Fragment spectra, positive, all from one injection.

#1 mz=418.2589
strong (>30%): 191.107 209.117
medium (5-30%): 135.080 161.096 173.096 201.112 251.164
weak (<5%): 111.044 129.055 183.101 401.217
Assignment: Ion formula C24H36NO5+; adduct and structure open. Class: Benzene and substituted derivatives. Elutes at 10.4 min.

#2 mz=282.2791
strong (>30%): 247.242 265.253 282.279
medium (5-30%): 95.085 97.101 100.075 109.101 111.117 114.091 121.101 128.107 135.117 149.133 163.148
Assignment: Lipid FA 18:1 amide (C18H35NO, [M+H]+), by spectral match. Class: fatty acid amide. Elutes at 10.4 min.

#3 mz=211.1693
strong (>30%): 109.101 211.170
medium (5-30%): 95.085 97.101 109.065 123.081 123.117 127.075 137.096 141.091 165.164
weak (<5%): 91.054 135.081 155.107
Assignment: Likely formula C13H22O2 ([M+H]+, ion C13H23O2+). Elutes at 10.7 min.
Chance of each structure for C13H22O2 [M+H]+: 18% 2-heptyl-3,4-dimethyl-2H-furan-5-one, CCCCCCCC1OC(=O)C(C)=C1C | 7% 5-methyl-3-(5-methylheptyl)furan-2(5H)-one, CCC(C)CCCCC1=CC(C)OC1=O | 75% something else

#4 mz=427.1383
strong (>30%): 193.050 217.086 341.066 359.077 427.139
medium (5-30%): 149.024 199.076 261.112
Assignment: Best ion formula, uncertain: C23H23O8+. Elutes at 10.9 min.

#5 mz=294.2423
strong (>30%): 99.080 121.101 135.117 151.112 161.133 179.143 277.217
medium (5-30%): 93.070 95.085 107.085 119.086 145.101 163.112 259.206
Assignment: Ion formula C18H32NO2+; adduct and structure open. Elutes at 11.3 min.

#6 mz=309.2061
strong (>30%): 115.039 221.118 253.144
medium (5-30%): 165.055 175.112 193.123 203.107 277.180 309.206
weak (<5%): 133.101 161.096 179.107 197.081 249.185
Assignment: Ion formula C18H29O4+; adduct and structure open. Elutes at 11.5 min.

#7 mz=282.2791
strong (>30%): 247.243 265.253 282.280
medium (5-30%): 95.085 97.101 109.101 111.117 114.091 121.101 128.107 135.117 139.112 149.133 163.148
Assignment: C18H35NO, seen as [M+H]+: FA 18:1 amide. Belongs to fatty acid amide. Elutes at 11.8 min.

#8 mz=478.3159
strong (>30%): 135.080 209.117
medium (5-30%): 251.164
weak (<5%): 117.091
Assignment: Ion formula C27H44NO6+; adduct and structure open. Class: Benzene and substituted derivatives. Elutes at 12.2 min.

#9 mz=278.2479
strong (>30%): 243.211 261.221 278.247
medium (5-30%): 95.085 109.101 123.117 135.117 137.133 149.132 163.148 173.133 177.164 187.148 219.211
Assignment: Ion formula C18H32NO+; adduct and structure open. Elutes at 12.4 min.

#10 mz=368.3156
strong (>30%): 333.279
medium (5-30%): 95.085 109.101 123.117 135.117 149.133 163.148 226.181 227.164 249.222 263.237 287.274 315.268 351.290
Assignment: Likely formula C22H38O3 ([M+NH4]+, ion C22H42NO3+). Elutes at 12.6 min.

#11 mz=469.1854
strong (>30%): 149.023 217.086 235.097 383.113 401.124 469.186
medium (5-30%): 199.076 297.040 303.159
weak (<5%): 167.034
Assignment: Best ion formula, uncertain: C26H29O8+. Elutes at 13.4 min.

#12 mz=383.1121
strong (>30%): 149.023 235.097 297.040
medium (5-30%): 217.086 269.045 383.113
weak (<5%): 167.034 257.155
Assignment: Best ion formula, uncertain: C21H19O7+. Elutes at 13.6 min.

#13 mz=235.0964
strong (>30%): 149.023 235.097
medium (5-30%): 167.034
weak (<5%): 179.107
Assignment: Ion formula C13H15O4+; adduct and structure open. Elutes at 13.7 min.
Chance of each structure for C13H14O4 [M+H]+: 18% O=C1OCCCCCOC(=O)c2ccccc21 | 5% 4,4-dimethyl-3,5-dihydro-2,6-benzodioxonine-1,7-dione, CC1(C)COC(=O)c2ccccc2C(=O)OC1 | 4% CC1(C)COC(=O)c2cccc(c2)C(=O)OC1 | 73% something else

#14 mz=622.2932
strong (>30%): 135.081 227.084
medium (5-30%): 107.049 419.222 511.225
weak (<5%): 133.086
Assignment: Likely formula C36H41ClO6 ([M+NH4]+, ion C36H45ClNO6+). Class: Benzene and substituted derivatives. Elutes at 13.7 min.
Chance of each structure for C36H41ClO6 [M+NH4]+: 23% CC(C)(c1ccc(O)cc1)c1ccc(OCC(O)COc2ccc(C(C)(C)c3ccc(OCC(O)CCl)cc3)cc2)cc1 (in silico) | 77% something else

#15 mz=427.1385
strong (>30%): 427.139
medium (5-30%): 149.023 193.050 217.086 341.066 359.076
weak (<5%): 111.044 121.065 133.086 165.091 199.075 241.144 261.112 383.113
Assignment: Best ion formula, uncertain: C23H23O8+. Elutes at 14.3 min.

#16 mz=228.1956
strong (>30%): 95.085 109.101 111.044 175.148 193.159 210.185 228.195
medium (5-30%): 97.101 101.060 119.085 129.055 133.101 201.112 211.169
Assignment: Ion formula C13H26NO2+; adduct and structure open. Class: Fatty Acyls. Elutes at 14.4 min.

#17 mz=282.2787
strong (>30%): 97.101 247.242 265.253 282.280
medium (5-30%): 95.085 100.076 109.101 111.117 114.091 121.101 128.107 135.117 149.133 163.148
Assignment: Lipid FA 18:1 amide (C18H35NO, [M+H]+), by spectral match. (fatty acid amide). Elutes at 15.0 min.

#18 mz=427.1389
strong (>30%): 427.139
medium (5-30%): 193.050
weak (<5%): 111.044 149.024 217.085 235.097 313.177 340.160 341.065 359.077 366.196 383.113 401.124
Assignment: Best ion formula, uncertain: C23H23O8+. Elutes at 15.9 min.

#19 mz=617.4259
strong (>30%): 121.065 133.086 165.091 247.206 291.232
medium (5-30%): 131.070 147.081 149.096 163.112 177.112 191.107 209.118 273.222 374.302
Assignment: Nonoxynol-9, C33H60O10, [M+H]+, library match (level 2). SMILES CCCCCCCCCc1ccc(OCCOCCOCCOCCOCCOCCOCCOCCOCCO)cc1. Belongs to Benzenoids > Phenol ethers. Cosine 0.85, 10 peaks. Elutes at 16.1 min.

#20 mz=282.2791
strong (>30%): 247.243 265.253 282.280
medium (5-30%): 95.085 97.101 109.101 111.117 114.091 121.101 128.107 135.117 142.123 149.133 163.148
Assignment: Lipid FA 18:1 amide (C18H35NO, [M+H]+), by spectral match. Class: fatty acid amide. Elutes at 16.1 min.

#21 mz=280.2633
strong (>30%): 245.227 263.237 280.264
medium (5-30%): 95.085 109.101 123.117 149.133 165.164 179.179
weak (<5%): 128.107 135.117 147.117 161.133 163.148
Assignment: Ion formula C18H34NO+; adduct and structure open. Class: Fatty Acyls. Elutes at 16.1 min.

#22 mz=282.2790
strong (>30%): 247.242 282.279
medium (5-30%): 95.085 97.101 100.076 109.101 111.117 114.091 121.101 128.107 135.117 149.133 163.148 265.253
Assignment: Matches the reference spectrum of FA 18:1 amide: C18H35NO, ion [M+H]+. Class: fatty acid amide. Elutes at 17.2 min.

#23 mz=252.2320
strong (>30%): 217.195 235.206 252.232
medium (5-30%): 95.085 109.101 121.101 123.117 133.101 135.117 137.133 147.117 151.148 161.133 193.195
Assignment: Ion formula C16H30NO+; adduct and structure open. Class: Fatty Acyls. Elutes at 18.0 min.

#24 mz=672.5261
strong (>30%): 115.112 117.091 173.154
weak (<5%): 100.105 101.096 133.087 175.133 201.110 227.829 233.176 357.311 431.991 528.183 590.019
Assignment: Likely formula C34H70O11 ([M+NH4]+, ion C34H74NO11+). Class: Organooxygen compounds. Elutes at 18.1 min.
Chance of each structure for C34H70O11 [M+NH4]+: 15% CCCCOC(C)COC(C)COC(C)COC(C)COC(C)COC(C)COC(C)COC(C)COC(C)COC(C)CO | 12% CCCCOCC(C)OCC(C)OCC(C)OCC(C)OCC(C)OCC(C)OCC(C)OCC(C)OCC(C)OCC(C)O (in silico) | 73% something else

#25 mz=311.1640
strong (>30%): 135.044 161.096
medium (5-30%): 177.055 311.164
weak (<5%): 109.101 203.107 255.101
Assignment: [M+H]+ of Avobenzone (C20H22O3); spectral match. COc1ccc(C(=O)CC(=O)c2ccc(C(C)(C)C)cc2)cc1. (Phenylpropanoids and polyketides / Linear 1,3-diarylpropanoids). Elutes at 18.2 min.

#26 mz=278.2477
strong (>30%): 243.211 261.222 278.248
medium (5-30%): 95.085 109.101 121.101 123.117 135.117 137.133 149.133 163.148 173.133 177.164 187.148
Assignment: Ion formula C18H32NO+; adduct and structure open. Elutes at 18.2 min.

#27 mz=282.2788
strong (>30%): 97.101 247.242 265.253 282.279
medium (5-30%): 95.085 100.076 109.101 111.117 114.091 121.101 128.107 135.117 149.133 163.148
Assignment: FA 18:1 amide, C18H35NO, [M+H]+ (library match). Belongs to fatty acid amide. Elutes at 18.3 min.

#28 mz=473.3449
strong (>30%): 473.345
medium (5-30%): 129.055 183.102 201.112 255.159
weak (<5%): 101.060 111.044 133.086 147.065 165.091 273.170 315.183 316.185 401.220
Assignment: Likely formula C24H50O7 ([M+Na]+, ion C24H50NaO7+). Class: Organooxygen compounds. Another ion of the same compound would help confirm this. Elutes at 19.0 min.

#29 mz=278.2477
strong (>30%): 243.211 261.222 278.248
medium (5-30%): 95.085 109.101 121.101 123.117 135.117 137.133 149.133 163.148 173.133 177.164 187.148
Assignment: Ion formula C18H32NO+; adduct and structure open. Elutes at 19.3 min.

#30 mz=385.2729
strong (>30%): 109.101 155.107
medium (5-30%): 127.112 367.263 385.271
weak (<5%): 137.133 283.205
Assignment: Ion formula C25H37O3+; adduct and structure open. Class: Prenol lipids. Elutes at 20.0 min.

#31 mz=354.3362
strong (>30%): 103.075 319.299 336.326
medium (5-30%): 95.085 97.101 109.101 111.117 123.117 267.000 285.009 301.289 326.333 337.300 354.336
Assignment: Ion formula C22H44NO2+; adduct and structure open. Elutes at 20.1 min.

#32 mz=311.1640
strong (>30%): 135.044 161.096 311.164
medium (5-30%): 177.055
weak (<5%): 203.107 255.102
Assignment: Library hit: Avobenzone; C20H22O3; [M+H]+; COc1ccc(C(=O)CC(=O)c2ccc(C(C)(C)C)cc2)cc1. (Phenylpropanoids and polyketides > Linear 1,3-diarylpropanoids). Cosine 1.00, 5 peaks. Elutes at 20.2 min.

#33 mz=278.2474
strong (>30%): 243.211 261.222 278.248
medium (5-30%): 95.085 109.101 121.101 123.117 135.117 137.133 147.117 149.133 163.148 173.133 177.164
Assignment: Ion formula C18H32NO+; adduct and structure open. Elutes at 20.5 min.

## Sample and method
Sample origin: Homo sapiens
Instrument: LTQ Orbitrap Velos
Treatment: icMERS-CoV infection
Method: lipidomics, positive mode
Time: 12 hours
Material: Calu-3 2B4 cells
Study: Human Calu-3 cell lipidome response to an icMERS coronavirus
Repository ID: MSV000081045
